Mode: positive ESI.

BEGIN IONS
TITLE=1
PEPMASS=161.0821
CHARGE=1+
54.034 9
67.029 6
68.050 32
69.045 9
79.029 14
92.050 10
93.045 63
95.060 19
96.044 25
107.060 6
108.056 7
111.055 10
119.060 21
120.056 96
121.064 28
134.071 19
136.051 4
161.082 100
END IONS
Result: Composition C8H9N4+; not identified further. tR 0.0 min.
Assigned peaks: 54.034: C3H4N+ loss of C5H5N3; 67.029: C3H3N2+ loss of C5H6N2; 68.050: C4H6N+ loss of C4H3N3; 69.045: C3H5N2+ loss of C5H4N2; 79.029: C4H3N2+ loss of C4H6N2; 92.050: C6H6N+ loss of C2H3N3; 93.045: C5H5N2+ loss of C3H4N2; 95.060: C5H7N2+ loss of C3H2N2; 107.060: C6H7N2+ loss of C2H2N2; 108.056: C5H6N3+ loss of C3H3N; 119.060: C7H7N2+ loss of CH2N2; 120.056: C6H6N3+ loss of C2H3N; 121.064: C6H7N3+•; 134.071: C7H8N3+ loss of HCN; 161.082: C8H9N4+ precursor

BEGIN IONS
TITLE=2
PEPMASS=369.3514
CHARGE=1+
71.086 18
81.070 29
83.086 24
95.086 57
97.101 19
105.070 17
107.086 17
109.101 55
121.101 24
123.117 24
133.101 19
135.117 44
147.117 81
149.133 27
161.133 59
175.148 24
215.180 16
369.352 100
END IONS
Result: Composition C27H45+; not identified further. Likely class: Steroids and steroid derivatives. tR 0.1 min.
Assigned peaks: 71.086: C5H11+; 81.070: C6H9+; 83.086: C6H11+; 95.086: C7H11+; 97.101: C7H13+; 105.070: C8H9+; 107.086: C8H11+; 109.101: C8H13+; 123.117: C9H15+; 135.117: C10H15+; 147.117: C11H15+; 149.133: C11H17+; 161.133: C12H17+; 175.148: C13H19+ loss of C14H26; 215.180: C16H23+ loss of C11H22; 369.352: C27H45+ precursor

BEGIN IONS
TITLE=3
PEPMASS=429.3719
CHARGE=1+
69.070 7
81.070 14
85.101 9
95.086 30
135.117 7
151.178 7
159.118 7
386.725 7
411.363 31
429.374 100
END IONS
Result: Best ion formula, uncertain: C29H49O2+. Likely class: Steroids and steroid derivatives. tR 0.1 min.
Assigned peaks: 69.070: C5H9+; 81.070: C6H9+; 85.101: C6H13+; 95.086: C7H11+; 135.117: C10H15+; 411.363: C29H47O+ loss of H2O; 429.374: C29H49O2+ precursor

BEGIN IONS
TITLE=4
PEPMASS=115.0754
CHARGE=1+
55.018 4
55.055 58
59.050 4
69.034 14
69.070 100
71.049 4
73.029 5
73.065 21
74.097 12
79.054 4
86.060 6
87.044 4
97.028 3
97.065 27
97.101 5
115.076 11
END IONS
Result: Ion C6H11O2+, likely [M+H]+ of C6H10O2; structure open. Likely class: Lactones. tR 0.1 min.
Assigned peaks: 55.055: C4H7+ loss of C2H4O2; 69.034: C4H5O+ loss of C2H6O; 69.070: C5H9+ loss of CH2O2; 73.029: C3H5O2+ loss of C3H6; 73.065: C4H9O+ loss of C2H2O; 79.054: C6H7+ loss of 2 H2O; 87.044: C4H7O2+ loss of C2H4; 97.065: C6H9O+ loss of H2O; 115.076: C6H11O2+ precursor

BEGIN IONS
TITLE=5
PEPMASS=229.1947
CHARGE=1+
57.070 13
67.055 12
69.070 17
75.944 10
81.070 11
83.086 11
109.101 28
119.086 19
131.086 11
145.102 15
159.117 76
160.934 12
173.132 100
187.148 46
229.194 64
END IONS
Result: Composition C17H25+; not identified further. tR 0.1 min.
Assigned peaks: 57.070: C4H9+ loss of C13H16; 67.055: C5H7+ loss of C12H18; 69.070: C5H9+ loss of C12H16; 81.070: C6H9+ loss of C11H16; 83.086: C6H11+ loss of C11H14; 109.101: C8H13+ loss of C9H12; 119.086: C9H11+ loss of C8H14; 131.086: C10H11+ loss of C7H14; 145.102: C11H13+ loss of C6H12; 159.117: C12H15+ loss of C5H10; 173.132: C13H17+ loss of C4H8; 187.148: C14H19+ loss of C3H6; 229.194: C17H25+ precursor

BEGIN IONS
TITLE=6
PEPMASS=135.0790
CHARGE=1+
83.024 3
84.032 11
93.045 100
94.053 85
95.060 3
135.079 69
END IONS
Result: No confident match or formula. tR 0.2 min.

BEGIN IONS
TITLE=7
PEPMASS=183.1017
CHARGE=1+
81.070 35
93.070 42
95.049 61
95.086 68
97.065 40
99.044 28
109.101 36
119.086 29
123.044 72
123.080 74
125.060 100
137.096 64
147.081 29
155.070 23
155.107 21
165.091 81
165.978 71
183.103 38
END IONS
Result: Ion C10H15O3+, likely [M+H]+ of C10H14O3; structure open. tR 0.2 min.
Assigned peaks: 81.070: C6H9+ loss of C4H6O3; 93.070: C7H9+ loss of C3H6O3; 95.049: C6H7O+ loss of C4H8O2; 95.086: C7H11+ loss of C3H4O3; 97.065: C6H9O+ loss of C4H6O2; 99.044: C5H7O2+ loss of C5H8O; 109.101: C8H13+ loss of C2H2O3; 119.086: C9H11+ loss of CH2O2 + H2O; 123.044: C7H7O2+ loss of C3H8O; 125.060: C7H9O2+ loss of C3H6O; 137.096: C9H13O+ loss of CH2O2; 147.081: C10H11O+ loss of 2 H2O; 155.070: C8H11O3+ loss of C2H4; 155.107: C9H15O2+ loss of CO; 165.091: C10H13O2+ loss of H2O; 183.103: C10H15O3+ precursor

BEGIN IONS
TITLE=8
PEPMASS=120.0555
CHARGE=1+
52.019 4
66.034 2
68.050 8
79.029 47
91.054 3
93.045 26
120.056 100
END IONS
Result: Composition C6H6N3+; not identified further. tR 0.2 min.
Assigned peaks: 52.019: C3H2N+ loss of C3H4N2; 79.029: C4H3N2+ loss of C2H3N; 93.045: C5H5N2+ loss of HCN; 120.056: C6H6N3+ precursor

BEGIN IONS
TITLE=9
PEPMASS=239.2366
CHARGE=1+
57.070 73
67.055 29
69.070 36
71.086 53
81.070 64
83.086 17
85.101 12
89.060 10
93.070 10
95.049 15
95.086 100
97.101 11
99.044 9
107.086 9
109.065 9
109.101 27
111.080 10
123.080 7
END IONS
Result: Composition C16H31O+; not identified further. Likely class: Fatty Acyls. tR 0.3 min.
Assigned peaks: 57.070: C4H9+ loss of C12H22O; 67.055: C5H7+ loss of C11H24O; 69.070: C5H9+ loss of C11H22O; 71.086: C5H11+ loss of C11H20O; 81.070: C6H9+ loss of C10H22O; 83.086: C6H11+ loss of C10H20O; 85.101: C6H13+ loss of C10H18O; 93.070: C7H9+ loss of C9H22O; 95.086: C7H11+ loss of C9H20O; 97.101: C7H13+ loss of C9H18O; 107.086: C8H11+ loss of C8H20O; 109.101: C8H13+ loss of C8H18O; 111.080: C7H11O+ loss of C9H20

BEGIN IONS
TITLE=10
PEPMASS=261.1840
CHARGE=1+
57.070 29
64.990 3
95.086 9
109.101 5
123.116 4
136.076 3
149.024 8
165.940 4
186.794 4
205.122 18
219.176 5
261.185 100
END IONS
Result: Composition C17H25O2+; not identified further. tR 0.3 min.
Structure candidates for C17H24O2 [M+H]+, most likely first: 0.08 1-(3,5-ditert-butyl-4-hydroxyphenyl)prop-2-en-1-one, C=CC(=O)c1cc(C(C)(C)C)c(O)c(C(C)(C)C)c1; 0.03 6,8-ditert-butyl-3,4-dihydrochromen-2-one, CC(C)(C)c1cc2c(c(C(C)(C)C)c1)OC(=O)CC2; 0.03 CC(=O)c1cc(C(C)(C)C)c(C=O)c(C(C)(C)C)c1 (in silico); 0.86 something else
Assigned peaks: 57.070: C4H9+; 95.086: C7H11+ loss of C10H14O2; 109.101: C8H13+ loss of C9H12O2; 123.116: C9H15+ loss of C8H10O2; 205.122: C13H17O2+ loss of C4H8; 219.176: C15H23O+ loss of C2H2O; 261.185: C17H25O2+ precursor

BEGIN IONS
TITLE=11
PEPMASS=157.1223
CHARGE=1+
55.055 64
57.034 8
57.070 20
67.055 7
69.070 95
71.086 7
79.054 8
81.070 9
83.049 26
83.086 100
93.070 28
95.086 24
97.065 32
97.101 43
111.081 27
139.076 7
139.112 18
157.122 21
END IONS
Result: Ion C9H17O2+, likely [M+H]+ of C9H16O2; structure open. Likely class: Lactones. tR 0.3 min.
Structure candidates for C9H16O2 [M+H]+, most likely first: 0.07 Hept-trans-2-en-1-yl acetate, CCCCC=CCOC(C)=O; 0.06 hex-2-en-1-yl propanoate, CCCC=CCOC(=O)CC; 0.04 Delta-nonalactone, CCCCC1CCCC(=O)O1; 0.03 Allyl hexanoate, C=CCOC(=O)CCCCC; 0.80 something else
Assigned peaks: 55.055: C4H7+ loss of C5H10O2; 57.034: C3H5O+ loss of C6H12O; 57.070: C4H9+ loss of C5H8O2; 67.055: C5H7+ loss of C4H10O2; 69.070: C5H9+ loss of C4H8O2; 71.086: C5H11+ loss of C4H6O2; 79.054: C6H7+ loss of C3H10O2; 81.070: C6H9+ loss of C3H8O2; 83.049: C5H7O+ loss of C4H10O; 83.086: C6H11+ loss of C3H6O2; 93.070: C7H9+ loss of C2H8O2; 95.086: C7H11+ loss of C2H6O2; 97.065: C6H9O+ loss of C3H8O; 97.101: C7H13+ loss of C2H4O2; 111.081: C7H11O+ loss of C2H6O; 139.112: C9H15O+ loss of H2O; 157.122: C9H17O2+ precursor

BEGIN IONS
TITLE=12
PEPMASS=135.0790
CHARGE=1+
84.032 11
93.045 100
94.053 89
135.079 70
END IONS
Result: No confident match or formula. tR 0.4 min.

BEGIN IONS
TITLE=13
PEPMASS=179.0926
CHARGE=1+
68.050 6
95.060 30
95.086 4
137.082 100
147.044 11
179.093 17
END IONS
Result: Composition C8H11N4O+; not identified further. tR 0.4 min.
Assigned peaks: 68.050: C4H6N+ loss of C4H5N3O; 95.060: C5H7N2+ loss of C3H4N2O; 137.082: C6H9N4+ loss of C2H2O; 147.044: C7H5N3O+•; 179.093: C8H11N4O+ precursor

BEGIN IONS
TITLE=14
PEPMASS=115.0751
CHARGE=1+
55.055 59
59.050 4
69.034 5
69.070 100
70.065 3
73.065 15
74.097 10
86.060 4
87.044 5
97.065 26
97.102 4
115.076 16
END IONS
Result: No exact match. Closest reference: Mevalolactone, CC1(O)CCOC(=O)C1 ([M+H]+ 131.0703), shifted by -15.9949 (-O). Ion C6H11O2+, neutral C6H10O2. Likely change: one oxygen fewer (a deoxy form). The link is tentative. tR 0.5 min.
Assigned peaks: 55.055: C4H7+ loss of C2H4O2; 59.050: C3H7O+ loss of C3H4O; 69.034: C4H5O+ loss of C2H6O; 69.070: C5H9+ loss of CH2O2; 73.065: C4H9O+ loss of C2H2O; 87.044: C4H7O2+ loss of C2H4; 97.065: C6H9O+ loss of H2O; 115.076: C6H11O2+ precursor

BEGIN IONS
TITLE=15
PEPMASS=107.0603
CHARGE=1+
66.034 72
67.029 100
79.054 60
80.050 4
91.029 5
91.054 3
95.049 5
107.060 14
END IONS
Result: Composition C6H7N2+; not identified further. tR 0.5 min.
Assigned peaks: 66.034: C4H4N+ loss of C2H3N; 67.029: C3H3N2+ loss of C3H4; 80.050: C5H6N+ loss of HCN; 91.029: C5H3N2+ loss of CH4; 107.060: C6H7N2+ precursor

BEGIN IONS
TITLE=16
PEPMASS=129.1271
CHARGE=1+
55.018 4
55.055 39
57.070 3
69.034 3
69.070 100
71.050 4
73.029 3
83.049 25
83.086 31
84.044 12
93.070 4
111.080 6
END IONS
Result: Ion C8H17O+, likely [M+H]+ of C8H16O; structure open. tR 0.5 min.
Structure candidates for C8H16O [M+H]+, most likely first: 0.10 1-Octen-3-ol, C=CC(O)CCCCC; 0.03 3,4-dimethylhexanal, CCC(C)C(C)CC=O; 0.87 something else
Assigned peaks: 55.055: C4H7+ loss of C4H10O; 69.070: C5H9+ loss of C3H8O; 83.086: C6H11+ loss of C2H6O

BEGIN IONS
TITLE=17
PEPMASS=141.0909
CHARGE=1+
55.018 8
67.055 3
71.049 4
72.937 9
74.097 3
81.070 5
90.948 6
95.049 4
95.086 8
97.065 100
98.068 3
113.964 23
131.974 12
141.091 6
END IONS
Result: Composition C8H13O2+; not identified further. tR 0.6 min.
Structure candidates for C8H12O2 [M+H]+, most likely first: 0.23 ethenyl hex-2-enoate, C=COC(=O)C=CCCC; 0.07 6-ethenoxyhex-1-en-3-one, C=COCCCC(=O)C=C; 0.05 CCCC=CC(=O)CC=O (in silico); 0.04 5-oxooct-6-enal, CC=CC(=O)CCCC=O; 0.04 ethenyl 4-methylpent-2-enoate, C=COC(=O)C=CC(C)C; 0.57 something else
Assigned peaks: 55.018: C3H3O+ loss of C5H10O; 81.070: C6H9+ loss of C2H4O2; 95.086: C7H11+ loss of CH2O2; 97.065: C6H9O+ loss of C2H4O; 141.091: C8H13O2+ precursor

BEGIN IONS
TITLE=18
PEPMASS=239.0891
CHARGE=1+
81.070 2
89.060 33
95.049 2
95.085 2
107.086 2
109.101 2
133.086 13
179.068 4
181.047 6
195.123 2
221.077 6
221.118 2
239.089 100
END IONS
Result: Ion C10H16NaO5+, likely [M+Na]+ of C10H16O5; structure open. tR 0.6 min.
Assigned peaks: 81.070: C6H9+ loss of C4H7NaO5; 89.060: C4H9O2+ loss of C6H7NaO3; 95.049: C6H7O+ loss of C4H9NaO4; 95.085: C7H11+ loss of C3H5NaO5; 107.086: C8H11+ loss of C2H5NaO5; 109.101: C8H13+ loss of C2H3NaO5; 179.068: C8H12NaO3+ loss of C2H4O2; 181.047: C7H10NaO4+ loss of C3H6O; 221.077: C10H14NaO4+ loss of H2O; 239.089: C10H16NaO5+ precursor

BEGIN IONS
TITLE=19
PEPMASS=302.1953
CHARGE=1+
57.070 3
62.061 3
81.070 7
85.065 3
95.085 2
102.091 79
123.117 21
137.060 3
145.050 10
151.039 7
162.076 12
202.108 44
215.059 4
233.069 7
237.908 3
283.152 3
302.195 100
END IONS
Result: Ion C15H28NO5+, likely [M+H]+ of C15H27NO5; structure open. tR 0.6 min.
Structure candidates for C15H27NO5 [M+H]+, most likely first: 0.30 CC1(C)CC(O)CC(C)(C)N1CCOC(=O)CCC(=O)O; 0.30 CC1(C)CC(OC(=O)CCC(=O)O)CC(C)(C)N1CCO; 0.40 something else
Assigned peaks: 81.070: C6H9+; 102.091: C5H12NO+; 123.117: C9H15+ loss of C6H13NO5; 145.050: C6H9O4+ loss of C9H19NO; 151.039: C8H7O3+ loss of C7H21NO2; 162.076: C6H12NO4+ loss of C9H16O; 202.108: C9H16NO4+ loss of C6H12O; 302.195: C15H28NO5+ precursor

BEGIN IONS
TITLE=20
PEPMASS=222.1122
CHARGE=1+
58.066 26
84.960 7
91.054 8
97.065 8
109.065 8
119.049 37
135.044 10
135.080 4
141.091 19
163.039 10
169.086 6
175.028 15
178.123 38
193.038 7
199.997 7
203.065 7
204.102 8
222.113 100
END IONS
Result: Composition C12H16NO3+; not identified further. tR 0.6 min.
Assigned peaks: 58.066: C3H8N+ loss of C9H8O3; 91.054: C7H7+ loss of C5H9NO3; 97.065: C6H9O+ loss of C6H7NO2; 109.065: C7H9O+ loss of C5H7NO2; 119.049: C8H7O+ loss of C4H9NO2; 135.044: C8H7O2+ loss of C4H9NO; 135.080: C9H11O+ loss of C3H5NO2; 141.091: C8H13O2+ loss of C4H3NO; 163.039: C9H7O3+ loss of C3H9N; 169.086: C9H13O3+ loss of C3H3N; 178.123: C11H16NO+ loss of CO2; 204.102: C12H14NO2+ loss of H2O; 222.113: C12H16NO3+ precursor

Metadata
Sample origin: Homo sapiens
Acquired on: Q Exactive
Material: arm skin
Method: C18 positive ESI, Q Exactive
Clinical group: healthy
Extract: ethanol-water (9:1)
Title: Amerindians UrbanizationGradient
Tags: feces, urine, skin, urban
